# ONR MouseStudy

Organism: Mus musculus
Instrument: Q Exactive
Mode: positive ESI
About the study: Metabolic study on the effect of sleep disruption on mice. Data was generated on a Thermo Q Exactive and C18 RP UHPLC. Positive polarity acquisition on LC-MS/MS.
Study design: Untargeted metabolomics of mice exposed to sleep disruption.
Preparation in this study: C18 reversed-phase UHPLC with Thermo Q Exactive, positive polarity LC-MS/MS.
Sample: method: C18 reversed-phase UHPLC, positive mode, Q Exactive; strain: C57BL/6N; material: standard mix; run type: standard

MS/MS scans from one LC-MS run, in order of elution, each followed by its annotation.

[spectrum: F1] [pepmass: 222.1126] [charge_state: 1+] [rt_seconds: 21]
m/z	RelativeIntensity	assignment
58.0657	0.271	C3H8N+
59.0735	0.020
84.9598	0.035
90.9767	0.146
91.0542	0.096	C7H7+
119.0492	0.279	C8H7O+
120.0525	0.038
135.0442	0.093	C8H7O2+ (loss of C4H9NO)
136.0470	0.011
160.1126	0.017	C11H14N+ (loss of CH2O3)
163.0393	0.075	C9H7O3+ (loss of C3H9N)
169.9328	0.009
176.9810	0.010
178.1227	0.301	C11H16NO+ (loss of CO2)
179.1260	0.015
180.9841	0.019
183.9125	0.014
192.9644	0.048
201.9229	0.014
204.1019	0.011
204.9641	0.011
222.1127	1.000	precursor
-> The ion is C12H16NO3+. (p = 1.00).
Ranked candidates for C12H16NO3 [M]+: C[N+](C)(C)CC(=O)c1ccc(C(=O)O)cc1 (in silico): 0.09; C[N+](C)(C)C(C(=O)O)C(=O)c1ccccc1 (in silico): 0.07; other: 0.84

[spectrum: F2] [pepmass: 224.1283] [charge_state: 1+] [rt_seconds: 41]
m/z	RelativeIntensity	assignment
58.0656	0.127	C3H8N+
60.0812	0.080	C3H10N+
79.0544	0.101	C6H7+
91.0542	0.032	C7H7+
93.0700	0.328	C7H9+
94.0732	0.017
95.0493	0.016	C6H7O+
113.9641	0.016
119.0491	0.040	C8H7O+
120.0525	0.030
121.0648	0.207	C8H9O+
122.0682	0.034
141.9587	0.014
155.9749	0.091
156.9834	0.014
159.9688	0.016
164.1069	0.034	C10H14NO+ (loss of C2H4O2)
165.0548	0.390	C9H9O3+ (loss of C3H9N)
166.0582	0.019
176.9809	0.012
177.9566	0.042
179.1262	0.013
200.9723	0.044
224.1284	1.000	precursor
-> The ion is C12H18NO3+. (p = 1.00)

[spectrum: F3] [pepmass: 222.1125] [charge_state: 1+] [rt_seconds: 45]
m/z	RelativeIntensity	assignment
58.0656	0.408	C3H8N+
59.0735	0.025
60.0812	0.015
90.9767	0.371
91.0542	0.099	C7H7+
118.0415	0.020
119.0492	0.437	C8H7O+
120.0523	0.027
135.0442	0.098	C8H7O2+ (loss of C4H9NO)
163.0390	0.161	C9H7O3+ (loss of C3H9N)
164.0423	0.017
176.9810	0.016
178.1227	0.498	C11H16NO+ (loss of CO2)
179.1258	0.066
199.9971	0.022
222.1126	1.000	precursor
-> The ion is C12H16NO3+. (p = 1.00).
Ranked candidates for C12H16NO3 [M]+: C[N+](C)(C)CC(=O)c1ccc(C(=O)O)cc1 (in silico): 0.09; C[N+](C)(C)C(C(=O)O)C(=O)c1ccccc1 (in silico): 0.07; other: 0.84

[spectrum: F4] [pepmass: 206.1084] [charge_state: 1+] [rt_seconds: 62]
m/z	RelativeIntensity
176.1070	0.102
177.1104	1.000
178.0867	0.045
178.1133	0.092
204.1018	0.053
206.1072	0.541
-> Not annotated.

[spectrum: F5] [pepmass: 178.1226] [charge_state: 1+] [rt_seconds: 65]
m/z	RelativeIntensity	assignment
55.9349	0.015
58.0656	0.188	C3H8N+
59.0734	0.014
91.0543	0.112	C7H7+ (loss of C4H9NO)
119.0492	0.465	C8H7O+ (loss of C3H9N)
120.0525	0.037
128.9507	0.025
146.9613	0.021
178.1227	1.000	precursor
-> The ion is C11H16NO+. Likely class: Benzene and substituted derivatives. (p = 1.00).
Ranked candidates for C11H16NO [M]+: (3-formylphenyl)methyl-trimethylazanium, C[N+](C)(C)Cc1cccc(C=O)c1: 0.34; (2-formylphenyl)methyl-trimethylazanium, C[N+](C)(C)Cc1ccccc1C=O: 0.27; trimethyl(phenacyl)azanium, C[N+](C)(C)CC(=O)c1ccccc1: 0.16; (4-formylphenyl)methyl-trimethylazanium, C[N+](C)(C)Cc1ccc(C=O)cc1: 0.04; other: 0.19
